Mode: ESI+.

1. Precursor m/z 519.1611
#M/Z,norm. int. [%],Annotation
169.0466,1,C6H10NaO4+
211.0565,1,C8H12NaO5+
227.0518,9,C8H12NaO6+
265.1586,1,C19H21O+
283.1678,2,C19H23O2+
299.0668,13,C18H12NaO3+
300.0726,2,
314.0902,21,C19H15NaO3+•
315.0965,6,
405.2425,1,
423.2511,4,
483.2710,1,
501.2813,1,
519.1609,100,C27H28NaO9+ precursor
What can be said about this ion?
Likely formula C27H28O9 ([M+Na]+, ion C27H28NaO9+). Elutes at 271 s.

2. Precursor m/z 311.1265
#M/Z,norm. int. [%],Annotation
91.0539,53,C7H7+
105.0332,33,C7H5O+
167.0698,18,C9H11O3+
205.1005,83,C16H13+
215.0850,34,C17H11+
232.0874,23,C17H12O+•
233.0952,73,C17H13O+
247.1108,17,C18H15O+
255.0755,15,
261.0901,38,C18H13O2+
265.1212,19,C18H17O2+
279.1006,24,C18H15O3+
293.1164,100,C19H17O3+
293.1718,43,
Best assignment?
Likely formula C19H18O4 ([M+H]+, ion C19H19O4+). Elutes at 264 s.

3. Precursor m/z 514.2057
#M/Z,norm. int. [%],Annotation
69.0334,29,C4H5O+
81.0333,31,C5H5O+
85.0282,42,C4H5O2+
97.0282,31,C5H5O2+
99.0438,15,C5H7O2+
109.0281,78,C6H5O2+
126.0545,7,
127.0386,46,C6H7O3+
145.0491,46,C6H9O4+
187.0596,100,C8H11O5+
205.0701,30,C8H13O6+
261.0903,39,C18H13O2+
293.1163,23,C19H17O3+
383.1269,6,C25H19O4+
Annotation?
Likely formula C27H28O9 ([M+NH4]+, ion C27H32NO9+). Elutes at 271 s.

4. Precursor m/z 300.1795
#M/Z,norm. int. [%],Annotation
69.0698,6,C5H9+
81.0697,25,C6H9+
95.0853,40,C7H11+
109.1009,8,C8H13+
137.0965,3,
137.1322,100,C10H17+
138.1355,6,
151.1477,4,C11H19+
165.1269,16,C11H17O+
183.1374,5,C11H19O2+
184.0751,7,C12H10NO+
197.1528,3,
243.1584,13,C13H23O4+
300.1793,4,C15H26NO5+ precursor
Which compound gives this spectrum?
The ion is C15H26NO5+. Likely class: Carboxylic acids and derivatives. Elutes at 277 s.

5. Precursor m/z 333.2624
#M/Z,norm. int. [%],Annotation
67.0542,31,C5H7+
69.0697,14,C5H9+
81.0696,53,C6H9+
93.0696,13,C7H9+
95.0852,59,C7H11+
109.1009,42,C8H13+
121.1008,18,
123.1164,22,C9H15+
135.1164,17,C10H15+
147.1164,12,C11H15+
243.2101,13,C18H27+
261.2205,34,C18H29O+
279.2310,100,C18H31O2+
297.2419,12,C18H33O3+
What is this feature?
Likely formula C18H36O5 ([M+H]+, ion C18H37O5+). Elutes at 276 s.
Possible structures for C18H36O5 [M+H]+ (probability): CCCCCC(O)C(O)CC(O)CCCCCCCCC(=O)O (in silico) 5%; 9,10,13-trihydroxystearic acid, CCCCCC(O)CCC(O)C(O)CCCCCCCC(=O)O 4%; 9,12,13-trihydroxyoctadecanoic acid, CCCCCC(O)C(O)CCC(O)CCCCCCCC(=O)O (in silico) 3%; something else 88%

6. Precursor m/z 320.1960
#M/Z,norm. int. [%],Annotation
68.0494,4,C4H6N+
70.0650,80,C4H8N+
86.0961,12,C5H12N+
128.1066,15,C7H14NO+
163.1113,3,
165.1017,100,C9H13N2O+
166.1053,5,
Which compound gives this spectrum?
Tentative composition C17H26N3O3+. Another ion of the same compound would help confirm this. Elutes at 271 s.

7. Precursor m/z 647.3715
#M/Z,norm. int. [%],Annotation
458.2728,1,
500.3187,2,
506.2834,1,
557.3400,3,C27H46N6NaO5+
575.3504,3,C27H48N6NaO6+
585.3337,2,C28H46N6NaO6+
601.3666,3,C29H50N6NaO6+
603.3454,13,C28H48N6NaO7+
604.3483,2,
611.3487,1,
619.3762,3,C29H52N6NaO7+
629.3603,9,C30H50N6NaO7+
630.3630,2,
647.3710,100,C30H52N6NaO8+ precursor
Best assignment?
Likely formula C30H52N6O8 ([M+Na]+, ion C30H52N6NaO8+). Elutes at 278 s.

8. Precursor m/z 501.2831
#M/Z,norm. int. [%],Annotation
55.0544,18,C4H7+
83.0489,67,C5H7O+
111.0437,26,C6H7O2+
161.0956,15,C11H13O+
169.1005,20,C13H13+
183.1163,19,C14H15+
191.1061,18,C12H15O2+
210.1395,16,C16H18+•
223.1480,38,C17H19+
247.1475,14,C19H19+
265.1583,44,C19H21O+
283.1683,100,C19H23O2+
441.2620,17,C27H37O5+
501.2817,37,C29H41O7+ precursor
What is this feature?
The ion is C29H41O7+. Elutes at 275 s.

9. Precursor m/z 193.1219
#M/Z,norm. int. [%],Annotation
91.0539,10,C7H7+
105.0696,10,C8H9+
109.0645,5,C7H9O+
119.0852,6,C9H11+
131.0852,6,C10H11+
133.1008,100,C10H13+
134.1041,5,
137.0593,4,
147.1163,20,C11H15+
151.1112,5,C10H15O+
155.0697,4,
174.0544,4,
175.1112,11,C12H15O+
193.1217,32,C12H17O2+ precursor
Which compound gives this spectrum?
The ion is C12H17O2+. Elutes at 278 s.

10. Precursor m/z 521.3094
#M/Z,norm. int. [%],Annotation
85.0645,21,C5H9O+
113.0593,15,C6H9O2+
133.1008,17,C10H13+
210.1396,34,C16H18+•
211.1470,13,C16H19+
223.1474,49,C17H19+
247.1476,12,C19H19+
265.1579,39,C19H21O+
283.1683,100,C19H23O2+
284.1717,13,
301.1788,19,C19H25O3+
343.1889,13,C21H27O4+
361.1995,49,C21H29O5+
503.2983,15,C29H43O7+
Annotation?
The ion is C29H45O8+. Elutes at 274 s.

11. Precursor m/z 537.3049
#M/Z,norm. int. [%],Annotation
55.0544,26,C4H7+
83.0489,100,C5H7O+
111.0437,64,C6H7O2+
123.0800,15,C8H11O+
129.0542,27,C6H9O3+
161.0956,22,C11H13O+
191.1062,37,C12H15O2+
223.1476,36,C17H19+
265.1580,37,C19H21O+
283.1684,88,C19H23O2+
313.2155,16,C21H29O2+
441.2617,17,C27H37O5+
519.2935,16,C29H43O8+
537.3025,23,C29H45O9+ precursor
Annotation?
The ion is C29H45O9+. Elutes at 284 s.

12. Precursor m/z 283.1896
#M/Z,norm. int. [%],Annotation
69.0697,15,C5H9+
125.0229,9,C6H5O3+
125.0593,27,C7H9O2+
153.0541,41,C8H9O3+
155.0697,30,C8H11O3+
167.0697,21,C9H11O3+
177.0878,47,
195.1009,8,C11H15O3+
209.1167,8,C12H17O3+
209.1526,8,C13H21O2+
219.1736,13,C15H23O+
247.1684,8,C16H23O2+
265.1789,100,C16H25O3+
266.1822,9,
Identity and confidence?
Likely formula C16H26O4 ([M+H]+, ion C16H27O4+). Elutes at 272 s.

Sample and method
Species: Alternaria
MS platform: Q Exactive
Preparation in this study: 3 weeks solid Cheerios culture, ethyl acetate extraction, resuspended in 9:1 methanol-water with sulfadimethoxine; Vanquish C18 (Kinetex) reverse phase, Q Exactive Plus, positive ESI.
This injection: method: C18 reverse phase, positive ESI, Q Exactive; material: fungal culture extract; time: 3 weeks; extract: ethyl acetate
Dataset: Chemical and Genetic Fungal Diversity
Accession: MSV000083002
